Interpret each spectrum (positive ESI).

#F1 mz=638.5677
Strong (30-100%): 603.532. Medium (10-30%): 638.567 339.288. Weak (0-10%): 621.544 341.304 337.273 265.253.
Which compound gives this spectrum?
Fragments are those of a diacylglycerol. Mass fits DG 18:1_18:1, C39H72O5, as [M+NH4]+. tR 488 s.
Fragment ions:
- 638.567 C39H76NO5+ precursor
- 621.544 C39H73O5+
- 603.532 C39H71O4+
- 341.304 C21H41O3+
- 339.288 C21H39O3+
- 337.273 C21H37O3+

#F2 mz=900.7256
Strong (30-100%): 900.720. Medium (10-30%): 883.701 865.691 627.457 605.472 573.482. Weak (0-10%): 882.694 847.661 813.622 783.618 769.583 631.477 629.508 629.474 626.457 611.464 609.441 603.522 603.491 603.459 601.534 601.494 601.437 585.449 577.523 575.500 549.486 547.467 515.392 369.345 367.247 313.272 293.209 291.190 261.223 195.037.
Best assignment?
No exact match. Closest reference: TG 50:5 ([M+NH4]+ 842.7232), shifted by +58.0055 (+C2H2O2). Formula C55H94O8, [M+NH4]+. The scaffold is a hypothesis. tR 512 s.
Fragment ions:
- 900.720 C55H98NO8+ precursor
- 883.701 C55H95O8+
- 865.691 C55H93O7+
- 629.474 C39H65O6+
- 603.459 C37H63O6+
- 575.500 C37H67O4+
- 367.247 C21H35O5+
- 313.272 C19H37O3+
- 261.223 C18H29O+

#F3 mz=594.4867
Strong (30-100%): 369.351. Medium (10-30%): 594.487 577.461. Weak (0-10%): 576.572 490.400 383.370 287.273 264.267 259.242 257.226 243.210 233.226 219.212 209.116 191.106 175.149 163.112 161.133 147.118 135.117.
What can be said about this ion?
C39H64NO3+; most likely C39H60O3 as [M+NH4]+. No structure assigned. Likely class: Steroids and steroid derivatives. tR 476 s.
Possible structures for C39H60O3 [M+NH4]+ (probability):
- CC(C)CCCC(C)C1CCC2C3CC=C4CC(OC(=O)CCCCCOc5ccccc5)CCC4(C)C3CCC12C, p=21%
- CCCCCOc1ccc(C(=O)OC2CCC3(C)C(=CCC4C3CCC3(C)C(C(C)CCCC(C)C)CCC43)C2)cc1, p=19%
- CCCCCCCCC1CCC2C3CC=C4CC(OC(=O)Oc5ccc(CCCCC)cc5)CCC4(C)C3CCC12C, p=14%
- none of these, p=46%
Fragment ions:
- 594.487 C39H64NO3+ precursor
- 577.461 C39H61O3+
- 369.351 C27H45+
- 209.116 C12H17O3+

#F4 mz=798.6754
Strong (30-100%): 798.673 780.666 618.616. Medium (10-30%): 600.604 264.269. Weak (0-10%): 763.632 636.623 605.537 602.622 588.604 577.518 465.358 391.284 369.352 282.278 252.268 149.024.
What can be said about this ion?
[M+H]+ of C47H91NO8. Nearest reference: HexCer 18:1;O2/23:0; the fit is partial. (hexosylceramide). tR 491 s.
Fragment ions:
- 780.666 C47H90NO7+
- 618.616 C41H80NO2+
- 600.604 C41H78NO+
- 282.278 C18H36NO+
- 264.269 C18H34N+
- 252.268 C17H34N+

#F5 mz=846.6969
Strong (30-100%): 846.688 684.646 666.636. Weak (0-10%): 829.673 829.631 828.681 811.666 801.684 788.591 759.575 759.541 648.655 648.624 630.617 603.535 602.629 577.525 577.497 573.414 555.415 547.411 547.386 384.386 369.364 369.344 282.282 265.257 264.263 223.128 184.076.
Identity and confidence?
[M+H]+ of C48H95NO10. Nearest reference: HexCer 42:0;O4; the fit is partial. tR 484 s.
Fragment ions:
- 684.646 C42H86NO5+
- 666.636 C42H84NO4+
- 384.386 C24H50NO2+
- 282.282 C18H36NO+

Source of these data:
Source: Rattus norvegicus
Sample metadata: genotype: high capacity runner; material: plasma; method: reversed phase LC-QTOF; time: 52 weeks of diet; feeding state: Fast; treatment: caloric restriction 40%
Study: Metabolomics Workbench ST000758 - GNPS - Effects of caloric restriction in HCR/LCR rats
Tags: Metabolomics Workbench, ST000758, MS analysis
